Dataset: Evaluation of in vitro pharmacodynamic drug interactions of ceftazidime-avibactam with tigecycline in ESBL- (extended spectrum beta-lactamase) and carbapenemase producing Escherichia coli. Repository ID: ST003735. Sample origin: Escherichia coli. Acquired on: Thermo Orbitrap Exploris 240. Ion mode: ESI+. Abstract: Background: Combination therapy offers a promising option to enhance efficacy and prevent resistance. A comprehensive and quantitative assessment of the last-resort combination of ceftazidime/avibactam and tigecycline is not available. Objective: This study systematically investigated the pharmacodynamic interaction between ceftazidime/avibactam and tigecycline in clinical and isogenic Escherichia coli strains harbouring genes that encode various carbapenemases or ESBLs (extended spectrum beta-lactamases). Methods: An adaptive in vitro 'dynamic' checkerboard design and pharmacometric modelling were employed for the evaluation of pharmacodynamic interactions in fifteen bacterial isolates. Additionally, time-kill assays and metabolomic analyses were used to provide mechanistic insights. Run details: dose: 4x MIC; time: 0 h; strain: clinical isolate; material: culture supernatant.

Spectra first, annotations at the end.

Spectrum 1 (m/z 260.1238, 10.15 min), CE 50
56.050|82 C3H6N+;
58.984|41;
58.988|35;
70.014|33;
70.065|515 C4H8N+;
71.049|66 C4H7O+;
74.060|255 C3H8NO+;
84.081|1000 C5H10N+;
86.096|273 C5H12N+;
102.055|38;
113.071|54 C5H9N2O+;
116.060|36;
120.065|102 C4H10NO3+;
129.102|94 C6H13N2O+;
130.086|214 C6H12NO2+;
147.113|150 C6H15N2O2+;
184.107|41 C8H14N3O2+ loss of C2H4O3;
214.120|43;
242.115|47;
260.124|399 precursor
Spectrum 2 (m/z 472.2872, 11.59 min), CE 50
70.065|1000 C4H8N+;
72.081|91 C4H10N+;
84.044|110 C4H6NO+;
84.081|118 C5H10N+;
112.087|190 C5H10N3+;
157.109|63 C6H13N4O+;
169.136|72;
211.156|150 C10H19N4O+;
289.913|62
Spectrum 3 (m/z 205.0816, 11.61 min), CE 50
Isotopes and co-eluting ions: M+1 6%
46.029|94 CH4NO+;
60.044|132 C2H6NO+;
70.028|607 C3H4NO+;
72.081|85 C4H10N+;
74.023|1000 C2H4NO2+;
88.039|170 C3H6NO2+;
90.055|581 C3H8NO2+;
92.981|77;
159.076|213 C6H11N2O3+ loss of CH2O2
Spectrum 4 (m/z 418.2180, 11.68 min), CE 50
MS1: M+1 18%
58.065|273 C3H8N+;
60.056|51;
70.065|400 C4H8N+;
71.069|73;
84.081|1000 C5H10N+;
86.096|146 C5H12N+;
110.096|226 C7H12N+;
129.103|110 C6H13N2O+;
130.086|48 C6H12NO2+;
131.044|38;
162.091|70 C10H12NO+;
173.128|125 C8H17N2O2+;
197.165|61 C11H21N2O+;
223.108|55 C11H15N2O3+;
269.186|116 C14H25N2O3+;
286.213|91 C14H28N3O3+;
305.164|60
Spectrum 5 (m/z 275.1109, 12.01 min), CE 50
60.055|190;
61.053|29;
61.059|15;
62.091|10;
70.065|1000 C4H8N+;
71.068|456;
72.081|67 C4H10N+;
73.084|22;
84.081|34;
97.076|13;
98.060|39;
99.064|13;
112.087|84 C5H10N3+;
113.091|35;
116.070|12;
117.074|14;
153.110|19;
158.093|12;
175.119|102;
176.122|125;
178.059|33;
187.851|10;
199.116|25;
212.158|22;
215.159|27;
216.142|54;
235.990|11;
258.164|110
Spectrum 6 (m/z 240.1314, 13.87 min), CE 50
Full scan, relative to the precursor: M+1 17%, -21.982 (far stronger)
62.050|292;
84.081|1000 C5H10N+;
130.826|397;
139.087|788 C7H11N2O+;
164.873|264
Spectrum 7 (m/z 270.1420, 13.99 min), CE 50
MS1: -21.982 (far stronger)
84.081|931 C5H10N+;
85.040|785 C3H5N2O+;
86.096|708 C5H12N+;
110.072|764 C5H8N3+;
142.048|983 C4H9NNaO3+;
151.084|1000 C6H12N2NaO+
Spectrum 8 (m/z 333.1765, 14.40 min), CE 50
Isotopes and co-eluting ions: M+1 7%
58.065|244 C3H8N+;
70.065|206 C4H8N+;
84.044|199 C4H6NO+;
84.081|1000 C5H10N+;
91.054|426 C7H7+;
102.055|196 C4H8NO2+;
129.102|187 C6H13N2O+;
130.086|412 C6H12NO2+;
140.143|105 C9H18N+;
141.066|160 C6H9N2O2+;
147.113|205 C6H15N2O2+;
159.077|147 C6H11N2O3+;
241.272|114;
314.003|90
Spectrum 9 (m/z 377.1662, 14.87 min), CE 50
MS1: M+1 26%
52.030|75;
65.067|68;
70.029|179 C3H4NO+;
70.065|70 C4H8N+;
74.024|167 C2H4NO2+;
84.081|1000 C5H10N+;
129.102|333 C6H13N2O+;
130.086|270 C6H12NO2+;
147.113|333 C6H15N2O2+;
167.900|74;
193.815|63;
245.114|111;
262.140|157 C10H20N3O5+;
300.267|74
Spectrum 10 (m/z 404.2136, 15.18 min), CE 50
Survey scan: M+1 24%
64.895|244;
70.065|367 C4H8N+;
84.044|264 C4H6NO+;
84.081|1000 C5H10N+;
212.065|294;
381.144|230

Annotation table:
1 (260.1238): Composition C10H18N3O5+; not identified further. Likely class: Carboxylic acids and derivatives.
2 (472.2872): C20H38N7O6+; most likely C20H37N7O6 as [M+H]+. No structure assigned.
Structure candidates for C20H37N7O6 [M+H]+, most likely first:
- CC(C)C(NC(=O)C(N)CCCNC(=N)N)C(=O)N1CCCC1C(=O)NC(C(=O)O)C(C)O (in silico) 0.14
- not listed 0.86
3 (205.0816): C7H13N2O5+; most likely C7H12N2O5 as [M+H]+. No structure assigned.
Structure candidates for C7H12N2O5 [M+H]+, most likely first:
- beta-aspartyl-alanine, CC(NC(=O)CC(N)C(=O)O)C(=O)O 0.38
- aspartylalanine, CC(NC(=O)C(N)CC(=O)O)C(=O)O 0.14
- Ala-asp, CC(N)C(=O)NC(CC(=O)O)C(=O)O 0.03
- not listed 0.45
4 (418.2180): Level 4: C18H31N3O8 | [M+H]+.
5 (275.1109): C11H16N4NaO3+; most likely C11H16N4O3 as [M+Na]+. No structure assigned. Likely class: Carboxylic acids and derivatives. This ion alone may not settle the call.
6 (240.1314): C9H19N3NaO3+; most likely C9H19N3O3 as [M+Na]+. No structure assigned. This ion alone may not settle the call.
7 (270.1420): C10H21N3NaO4+; most likely C10H21N3O4 as [M+Na]+. No structure assigned. Likely class: Carboxylic acids and derivatives. This ion alone may not settle the call.
8 (333.1765): C13H25N4O6+; most likely C13H24N4O6 as [M+H]+. No structure assigned. Likely class: Polypeptides.
9 (377.1662): C14H25N4O8+; most likely C14H24N4O8 as [M+H]+. No structure assigned.
10 (404.2136): Composition C16H30N5O7+; not identified further. This ion alone may not settle the call.
